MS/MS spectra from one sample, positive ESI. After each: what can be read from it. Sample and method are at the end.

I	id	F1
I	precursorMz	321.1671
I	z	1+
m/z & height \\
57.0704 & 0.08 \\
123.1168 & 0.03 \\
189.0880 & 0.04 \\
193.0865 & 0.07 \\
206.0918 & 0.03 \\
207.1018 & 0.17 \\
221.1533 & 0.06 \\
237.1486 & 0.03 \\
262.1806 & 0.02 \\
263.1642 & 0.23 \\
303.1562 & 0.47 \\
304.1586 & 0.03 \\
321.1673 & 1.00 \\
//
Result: Likely formula C16H26O5 ([M+Na]+, ion C16H26NaO5+). RT = 3.6 min.
Peak formulas, by exact mass: 57.0704 C4H9+; 123.1168 C9H15+; 189.0880 C10H14NaO2+; 193.0865 C11H13O3+; 207.1018 C12H15O3+; 221.1533 C14H21O2+; 237.1486 C14H21O3+; 263.1642 C16H23O3+; 303.1562 C16H24NaO4+; 321.1673 C16H26NaO5+ (precursor)

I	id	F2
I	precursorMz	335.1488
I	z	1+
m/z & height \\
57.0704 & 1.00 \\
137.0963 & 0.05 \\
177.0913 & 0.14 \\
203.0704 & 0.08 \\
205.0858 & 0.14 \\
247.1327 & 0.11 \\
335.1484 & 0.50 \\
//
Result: Likely formula C18H22O6 ([M+H]+, ion C18H23O6+). RT = 3.6 min.
Peak formulas, by exact mass: 57.0704 C4H9+; 137.0963 C9H13O+; 177.0913 C11H13O2+; 203.0704 C12H11O3+; 205.0858 C12H13O3+; 247.1327 C15H19O3+; 335.1484 C18H23O6+ (precursor)
Possible structures for C18H22O6 [M+H]+ (probability): 15% Chermesinone C, CCC(C)C(=O)C1C(=O)OC2(C)C(=O)C=C3C=C(C)OC(O)C3C12; 5% Peyronellone A, CCC(C)C12OC(=O)C3(O)CC(O1)c1c(cc(O)c(C)c1O)C32C; 80% none of these

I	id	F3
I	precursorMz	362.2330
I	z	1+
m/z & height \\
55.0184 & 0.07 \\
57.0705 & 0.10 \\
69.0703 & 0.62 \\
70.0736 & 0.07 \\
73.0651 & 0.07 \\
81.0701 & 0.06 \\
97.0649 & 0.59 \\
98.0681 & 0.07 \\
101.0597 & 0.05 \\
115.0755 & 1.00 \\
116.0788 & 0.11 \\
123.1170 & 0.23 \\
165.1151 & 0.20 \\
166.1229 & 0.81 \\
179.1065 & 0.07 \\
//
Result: Best ion formula, uncertain: C21H32NO4+. RT = 3.8 min.
Peak formulas, by exact mass: 55.0184 C3H3O+; 57.0705 C4H9+; 69.0703 C5H9+; 73.0651 C4H9O+; 81.0701 C6H9+; 97.0649 C6H9O+; 101.0597 C5H9O2+; 115.0755 C6H11O2+; 123.1170 C9H15+; 165.1151 C10H15NO+•; 166.1229 C10H16NO+; 179.1065 C11H15O2+

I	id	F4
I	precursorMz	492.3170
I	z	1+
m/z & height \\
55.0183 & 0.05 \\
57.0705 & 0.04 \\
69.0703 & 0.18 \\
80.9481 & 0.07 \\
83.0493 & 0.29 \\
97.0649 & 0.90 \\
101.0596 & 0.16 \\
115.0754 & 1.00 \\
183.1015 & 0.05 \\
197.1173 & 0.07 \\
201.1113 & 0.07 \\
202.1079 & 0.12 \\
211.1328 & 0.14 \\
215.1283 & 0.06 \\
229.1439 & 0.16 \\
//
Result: Likely formula C24H42O9 ([M+NH4]+, ion C24H46NO9+). RT = 4.0 min.
Peak formulas, by exact mass: 55.0183 C3H3O+; 57.0705 C4H9+; 69.0703 C5H9+; 83.0493 C5H7O+; 97.0649 C6H9O+; 101.0596 C5H9O2+; 115.0754 C6H11O2+; 183.1015 C10H15O3+; 197.1173 C11H17O3+; 201.1113 C10H17O4+; 202.1079 C9H16NO4+; 211.1328 C12H19O3+; 215.1283 C11H19O4+; 229.1439 C12H21O4+

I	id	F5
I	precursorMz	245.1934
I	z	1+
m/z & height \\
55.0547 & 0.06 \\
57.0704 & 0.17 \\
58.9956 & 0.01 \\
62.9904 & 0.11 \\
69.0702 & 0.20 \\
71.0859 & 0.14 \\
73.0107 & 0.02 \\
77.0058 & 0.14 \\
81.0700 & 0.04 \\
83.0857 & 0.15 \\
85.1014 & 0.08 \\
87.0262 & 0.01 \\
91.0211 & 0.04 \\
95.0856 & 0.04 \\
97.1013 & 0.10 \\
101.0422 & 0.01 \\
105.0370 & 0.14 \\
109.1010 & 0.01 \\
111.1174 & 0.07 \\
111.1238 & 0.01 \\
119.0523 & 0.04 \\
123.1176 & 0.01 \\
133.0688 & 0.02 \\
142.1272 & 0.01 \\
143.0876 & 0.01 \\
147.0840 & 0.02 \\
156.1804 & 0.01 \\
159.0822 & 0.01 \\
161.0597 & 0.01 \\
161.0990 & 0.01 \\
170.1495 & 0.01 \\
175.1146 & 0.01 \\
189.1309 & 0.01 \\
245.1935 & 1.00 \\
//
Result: Likely formula C14H28OS ([M+H]+, ion C14H29OS+). RT = 4.1 min.
Peak formulas, by exact mass: 55.0547 C4H7+; 57.0704 C4H9+; 58.9956 C2H3S+; 62.9904 CH3OS+; 69.0702 C5H9+; 71.0859 C5H11+; 73.0107 C3H5S+; 77.0058 C2H5OS+; 81.0700 C6H9+; 83.0857 C6H11+; 85.1014 C6H13+; 87.0262 C4H7S+; 91.0211 C3H7OS+; 95.0856 C7H11+; 97.1013 C7H13+; 101.0422 C5H9S+; 105.0370 C4H9OS+; 109.1010 C8H13+; 111.1174 C8H15+; 119.0523 C5H11OS+; 123.1176 C9H15+; 133.0688 C6H13OS+; 147.0840 C7H15OS+; 161.0990 C8H17OS+; 175.1146 C9H19OS+; 189.1309 C10H21OS+; 245.1935 C14H29OS+ (precursor)

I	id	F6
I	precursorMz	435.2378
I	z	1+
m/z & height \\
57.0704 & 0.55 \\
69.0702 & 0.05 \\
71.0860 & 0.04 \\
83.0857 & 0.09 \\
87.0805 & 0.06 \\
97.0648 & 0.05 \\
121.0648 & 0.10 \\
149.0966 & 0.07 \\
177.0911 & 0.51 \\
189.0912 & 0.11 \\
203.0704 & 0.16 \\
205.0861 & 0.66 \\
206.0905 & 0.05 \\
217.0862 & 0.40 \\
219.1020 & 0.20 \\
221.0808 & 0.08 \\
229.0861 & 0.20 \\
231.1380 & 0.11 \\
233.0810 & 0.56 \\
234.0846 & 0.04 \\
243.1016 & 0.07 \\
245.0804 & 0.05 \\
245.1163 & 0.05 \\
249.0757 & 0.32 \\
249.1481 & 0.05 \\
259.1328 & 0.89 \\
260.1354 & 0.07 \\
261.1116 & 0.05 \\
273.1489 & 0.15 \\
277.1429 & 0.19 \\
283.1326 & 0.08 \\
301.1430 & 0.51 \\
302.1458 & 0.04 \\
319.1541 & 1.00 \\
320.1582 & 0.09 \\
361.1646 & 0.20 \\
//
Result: Best ion formula, uncertain: C24H35O7+. RT = 4.1 min.
Peak formulas, by exact mass: 57.0704 C4H9+; 69.0702 C5H9+; 71.0860 C5H11+; 83.0857 C6H11+; 87.0805 C5H11O+; 97.0648 C6H9O+; 121.0648 C8H9O+; 149.0966 C10H13O+; 177.0911 C11H13O2+; 189.0912 C12H13O2+; 203.0704 C12H11O3+; 205.0861 C12H13O3+; 217.0862 C13H13O3+; 219.1020 C13H15O3+; 221.0808 C12H13O4+; 229.0861 C14H13O3+; 231.1380 C15H19O2+; 233.0810 C13H13O4+; 243.1016 C15H15O3+; 245.0804 C14H13O4+; 245.1163 C15H17O3+; 249.0757 C13H13O5+; 249.1481 C15H21O3+; 259.1328 C16H19O3+; 261.1116 C15H17O4+; 273.1489 C17H21O3+; 277.1429 C16H21O4+; 301.1430 C18H21O4+; 319.1541 C18H23O5+; 361.1646 C20H25O6+

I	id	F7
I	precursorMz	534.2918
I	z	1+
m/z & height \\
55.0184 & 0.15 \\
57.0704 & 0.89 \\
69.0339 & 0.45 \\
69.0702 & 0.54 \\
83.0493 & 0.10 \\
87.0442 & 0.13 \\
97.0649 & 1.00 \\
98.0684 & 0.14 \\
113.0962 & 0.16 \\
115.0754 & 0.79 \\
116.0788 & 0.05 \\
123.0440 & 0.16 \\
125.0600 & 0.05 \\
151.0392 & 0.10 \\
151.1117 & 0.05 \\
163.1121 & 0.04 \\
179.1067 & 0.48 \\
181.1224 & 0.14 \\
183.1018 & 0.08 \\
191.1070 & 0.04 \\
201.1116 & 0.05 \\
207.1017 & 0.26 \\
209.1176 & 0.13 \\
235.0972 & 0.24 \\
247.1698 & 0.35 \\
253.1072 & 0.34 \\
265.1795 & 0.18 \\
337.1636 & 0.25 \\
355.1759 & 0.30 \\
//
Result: Likely formula C25H40O11 ([M+NH4]+, ion C25H44NO11+). RT = 4.1 min.
Peak formulas, by exact mass: 55.0184 C3H3O+; 57.0704 C4H9+; 69.0339 C4H5O+; 69.0702 C5H9+; 83.0493 C5H7O+; 87.0442 C4H7O2+; 97.0649 C6H9O+; 113.0962 C7H13O+; 115.0754 C6H11O2+; 123.0440 C7H7O2+; 125.0600 C7H9O2+; 151.0392 C8H7O3+; 151.1117 C10H15O+; 163.1121 C11H15O+; 179.1067 C11H15O2+; 181.1224 C11H17O2+; 183.1018 C10H15O3+; 191.1070 C12H15O2+; 201.1116 C10H17O4+; 207.1017 C12H15O3+; 209.1176 C12H17O3+; 235.0972 C13H15O4+; 247.1698 C16H23O2+; 253.1072 C13H17O5+; 265.1795 C16H25O3+; 355.1759 C18H27O7+

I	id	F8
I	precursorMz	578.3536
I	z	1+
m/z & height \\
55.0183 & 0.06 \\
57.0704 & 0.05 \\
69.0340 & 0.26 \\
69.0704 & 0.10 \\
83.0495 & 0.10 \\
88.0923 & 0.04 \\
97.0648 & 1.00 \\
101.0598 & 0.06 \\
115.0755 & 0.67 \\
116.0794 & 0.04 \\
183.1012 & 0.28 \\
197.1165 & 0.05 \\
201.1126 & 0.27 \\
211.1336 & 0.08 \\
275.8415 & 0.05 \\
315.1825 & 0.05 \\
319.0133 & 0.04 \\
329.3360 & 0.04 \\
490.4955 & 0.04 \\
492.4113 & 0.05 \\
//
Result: Likely formula C28H48O11 ([M+NH4]+, ion C28H52NO11+). Class: Carboxylic acids and derivatives. RT = 4.2 min.
Peak formulas, by exact mass: 55.0183 C3H3O+; 57.0704 C4H9+; 69.0340 C4H5O+; 69.0704 C5H9+; 83.0495 C5H7O+; 97.0648 C6H9O+; 101.0598 C5H9O2+; 115.0755 C6H11O2+; 183.1012 C10H15O3+; 197.1165 C11H17O3+; 201.1126 C10H17O4+; 211.1336 C12H19O3+

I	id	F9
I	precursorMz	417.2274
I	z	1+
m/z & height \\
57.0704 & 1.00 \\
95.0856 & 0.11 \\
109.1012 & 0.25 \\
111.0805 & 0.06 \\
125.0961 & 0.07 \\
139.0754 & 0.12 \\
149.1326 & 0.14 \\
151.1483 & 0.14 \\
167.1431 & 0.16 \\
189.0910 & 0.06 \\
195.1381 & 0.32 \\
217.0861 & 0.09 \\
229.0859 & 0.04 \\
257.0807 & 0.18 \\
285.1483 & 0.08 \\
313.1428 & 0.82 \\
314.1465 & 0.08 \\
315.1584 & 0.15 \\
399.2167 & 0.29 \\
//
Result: The ion is C24H33O6+. RT = 4.2 min.
Peak formulas, by exact mass: 57.0704 C4H9+; 95.0856 C7H11+; 109.1012 C8H13+; 111.0805 C7H11O+; 125.0961 C8H13O+; 139.0754 C8H11O2+; 149.1326 C11H17+; 151.1483 C11H19+; 167.1431 C11H19O+; 189.0910 C12H13O2+; 195.1381 C12H19O2+; 217.0861 C13H13O3+; 229.0859 C14H13O3+; 257.0807 C15H13O4+; 285.1483 C18H21O3+; 313.1428 C19H21O4+; 315.1584 C19H23O4+; 399.2167 C24H31O5+

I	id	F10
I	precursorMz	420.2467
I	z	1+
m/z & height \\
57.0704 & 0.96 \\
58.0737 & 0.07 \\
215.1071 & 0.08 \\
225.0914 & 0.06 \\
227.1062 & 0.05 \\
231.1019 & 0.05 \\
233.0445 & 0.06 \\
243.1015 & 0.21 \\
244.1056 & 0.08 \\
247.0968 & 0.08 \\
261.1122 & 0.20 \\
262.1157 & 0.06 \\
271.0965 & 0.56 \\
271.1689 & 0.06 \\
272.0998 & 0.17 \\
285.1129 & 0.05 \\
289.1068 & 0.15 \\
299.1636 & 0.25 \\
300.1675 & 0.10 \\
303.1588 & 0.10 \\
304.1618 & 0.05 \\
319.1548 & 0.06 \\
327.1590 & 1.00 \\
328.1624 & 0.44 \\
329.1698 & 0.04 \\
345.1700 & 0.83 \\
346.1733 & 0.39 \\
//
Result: Unassigned. RT = 4.2 min

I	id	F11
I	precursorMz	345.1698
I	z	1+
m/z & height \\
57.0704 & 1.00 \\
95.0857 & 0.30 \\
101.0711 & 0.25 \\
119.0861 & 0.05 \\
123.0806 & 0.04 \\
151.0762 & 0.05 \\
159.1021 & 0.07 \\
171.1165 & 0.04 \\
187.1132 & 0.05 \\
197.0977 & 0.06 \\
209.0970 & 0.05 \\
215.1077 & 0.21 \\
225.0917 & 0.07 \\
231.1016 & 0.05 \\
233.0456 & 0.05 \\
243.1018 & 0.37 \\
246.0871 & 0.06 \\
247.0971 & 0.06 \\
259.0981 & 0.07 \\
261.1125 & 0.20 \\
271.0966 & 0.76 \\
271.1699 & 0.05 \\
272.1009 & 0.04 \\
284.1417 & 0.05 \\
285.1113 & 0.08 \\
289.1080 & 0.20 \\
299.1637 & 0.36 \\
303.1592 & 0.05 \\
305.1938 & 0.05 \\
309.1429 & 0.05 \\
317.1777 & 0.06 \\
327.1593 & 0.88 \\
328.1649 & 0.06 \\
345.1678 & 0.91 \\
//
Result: No annotation. RT = 4.2 min

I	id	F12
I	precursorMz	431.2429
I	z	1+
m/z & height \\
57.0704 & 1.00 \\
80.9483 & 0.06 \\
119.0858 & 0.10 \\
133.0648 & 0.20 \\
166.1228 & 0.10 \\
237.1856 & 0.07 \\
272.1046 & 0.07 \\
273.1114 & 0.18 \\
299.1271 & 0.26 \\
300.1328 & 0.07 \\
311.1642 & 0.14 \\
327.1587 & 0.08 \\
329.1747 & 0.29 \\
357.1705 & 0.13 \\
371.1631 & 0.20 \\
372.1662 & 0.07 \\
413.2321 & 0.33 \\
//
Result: The ion is C25H35O6+. RT = 4.2 min.
Peak formulas, by exact mass: 57.0704 C4H9+; 119.0858 C9H11+; 133.0648 C9H9O+; 237.1856 C15H25O2+; 273.1114 C16H17O4+; 299.1271 C18H19O4+; 311.1642 C20H23O3+; 327.1587 C20H23O4+; 329.1747 C20H25O4+; 357.1705 C21H25O5+; 413.2321 C25H33O5+

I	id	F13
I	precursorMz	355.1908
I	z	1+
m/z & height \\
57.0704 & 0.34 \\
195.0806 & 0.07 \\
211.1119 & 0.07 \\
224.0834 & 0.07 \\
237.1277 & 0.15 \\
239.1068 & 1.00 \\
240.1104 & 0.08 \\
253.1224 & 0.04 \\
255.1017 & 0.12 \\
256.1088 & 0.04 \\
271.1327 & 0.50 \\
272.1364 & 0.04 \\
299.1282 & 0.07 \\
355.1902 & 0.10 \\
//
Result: The ion is C22H27O4+. RT = 4.3 min.
Peak formulas, by exact mass: 57.0704 C4H9+; 195.0806 C14H11O+; 211.1119 C15H15O+; 237.1277 C17H17O+; 239.1068 C16H15O2+; 253.1224 C17H17O2+; 255.1017 C16H15O3+; 271.1327 C17H19O3+; 299.1282 C18H19O4+; 355.1902 C22H27O4+ (precursor)

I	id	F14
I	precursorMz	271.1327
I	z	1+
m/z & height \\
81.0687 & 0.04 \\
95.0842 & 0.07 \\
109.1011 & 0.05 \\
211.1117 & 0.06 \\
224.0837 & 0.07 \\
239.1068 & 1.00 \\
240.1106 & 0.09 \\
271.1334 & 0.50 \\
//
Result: The ion is C17H19O3+. May be an in-source fragment of F13. RT = 4.3 min.
Peak formulas, by exact mass: 109.1011 C8H13+; 211.1117 C15H15O+; 239.1068 C16H15O2+; 271.1334 C17H19O3+ (precursor)

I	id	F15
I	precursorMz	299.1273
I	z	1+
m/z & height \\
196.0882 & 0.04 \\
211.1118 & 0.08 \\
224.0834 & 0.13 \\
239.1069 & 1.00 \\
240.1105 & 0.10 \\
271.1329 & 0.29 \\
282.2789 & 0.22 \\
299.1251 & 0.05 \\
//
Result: The ion is C18H19O4+. May be an in-source fragment of F12. RT = 4.3 min.
Peak formulas, by exact mass: 211.1118 C15H15O+; 224.0834 C15H12O2+•; 239.1069 C16H15O2+; 271.1329 C17H19O3+; 299.1251 C18H19O4+ (precursor)

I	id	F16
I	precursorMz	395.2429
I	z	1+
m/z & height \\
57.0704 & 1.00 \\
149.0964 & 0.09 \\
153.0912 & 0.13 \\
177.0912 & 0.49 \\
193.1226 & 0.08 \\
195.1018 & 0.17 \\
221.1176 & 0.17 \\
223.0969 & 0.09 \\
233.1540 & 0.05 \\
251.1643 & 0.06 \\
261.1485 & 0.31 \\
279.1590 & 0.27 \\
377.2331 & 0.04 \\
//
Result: Best ion formula, uncertain: C22H35O6+. This ion alone may not settle the call. RT = 4.4 min.
Peak formulas, by exact mass: 57.0704 C4H9+; 149.0964 C10H13O+; 153.0912 C9H13O2+; 177.0912 C11H13O2+; 193.1226 C12H17O2+; 195.1018 C11H15O3+; 221.1176 C13H17O3+; 223.0969 C12H15O4+; 233.1540 C15H21O2+; 251.1643 C15H23O3+; 261.1485 C16H21O3+; 279.1590 C16H23O4+; 377.2331 C22H33O5+

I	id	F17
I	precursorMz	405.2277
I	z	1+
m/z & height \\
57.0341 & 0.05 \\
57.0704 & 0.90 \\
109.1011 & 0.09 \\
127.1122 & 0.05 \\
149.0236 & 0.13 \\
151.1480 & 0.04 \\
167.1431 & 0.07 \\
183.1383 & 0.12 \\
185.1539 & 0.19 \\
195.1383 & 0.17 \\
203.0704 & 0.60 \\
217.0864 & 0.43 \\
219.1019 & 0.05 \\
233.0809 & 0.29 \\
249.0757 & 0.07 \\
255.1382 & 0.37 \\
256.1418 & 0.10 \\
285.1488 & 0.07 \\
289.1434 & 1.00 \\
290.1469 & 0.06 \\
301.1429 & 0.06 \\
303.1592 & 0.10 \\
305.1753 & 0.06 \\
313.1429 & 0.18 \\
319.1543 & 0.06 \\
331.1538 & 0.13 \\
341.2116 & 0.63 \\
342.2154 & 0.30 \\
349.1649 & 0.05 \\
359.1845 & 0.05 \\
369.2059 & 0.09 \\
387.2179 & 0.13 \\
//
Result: Best ion formula, uncertain: C23H33O6+. RT = 4.5 min.
Peak formulas, by exact mass: 57.0341 C3H5O+; 57.0704 C4H9+; 109.1011 C8H13+; 127.1122 C8H15O+; 149.0236 C8H5O3+; 151.1480 C11H19+; 167.1431 C11H19O+; 183.1383 C11H19O2+; 185.1539 C11H21O2+; 195.1383 C12H19O2+; 203.0704 C12H11O3+; 217.0864 C13H13O3+; 219.1019 C13H15O3+; 233.0809 C13H13O4+; 249.0757 C13H13O5+; 255.1382 C17H19O2+; 285.1488 C18H21O3+; 289.1434 C17H21O4+; 301.1429 C18H21O4+; 303.1592 C18H23O4+; 305.1753 C18H25O4+; 319.1543 C18H23O5+; 331.1538 C19H23O5+; 341.2116 C22H29O3+; 349.1649 C19H25O6+; 359.1845 C21H27O5+; 369.2059 C23H29O4+; 387.2179 C23H31O5+

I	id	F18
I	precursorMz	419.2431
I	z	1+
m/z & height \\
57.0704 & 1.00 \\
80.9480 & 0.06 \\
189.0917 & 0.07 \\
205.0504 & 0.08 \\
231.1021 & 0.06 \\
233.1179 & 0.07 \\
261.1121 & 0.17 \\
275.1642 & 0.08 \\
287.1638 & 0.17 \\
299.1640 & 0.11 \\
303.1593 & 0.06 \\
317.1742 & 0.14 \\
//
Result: The ion is C24H35O6+. RT = 4.6 min.
Peak formulas, by exact mass: 57.0704 C4H9+; 189.0917 C12H13O2+; 205.0504 C11H9O4+; 231.1021 C14H15O3+; 233.1179 C14H17O3+; 261.1121 C15H17O4+; 275.1642 C17H23O3+; 287.1638 C18H23O3+; 299.1640 C19H23O3+; 303.1593 C18H23O4+; 317.1742 C19H25O4+

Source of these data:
Source given for the study: environmental samples
Mass spectrometer: Q Exactive
Preparation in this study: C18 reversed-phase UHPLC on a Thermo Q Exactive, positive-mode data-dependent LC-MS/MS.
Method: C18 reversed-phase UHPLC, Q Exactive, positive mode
Title: EMP 500 Metabolomics
Keywords: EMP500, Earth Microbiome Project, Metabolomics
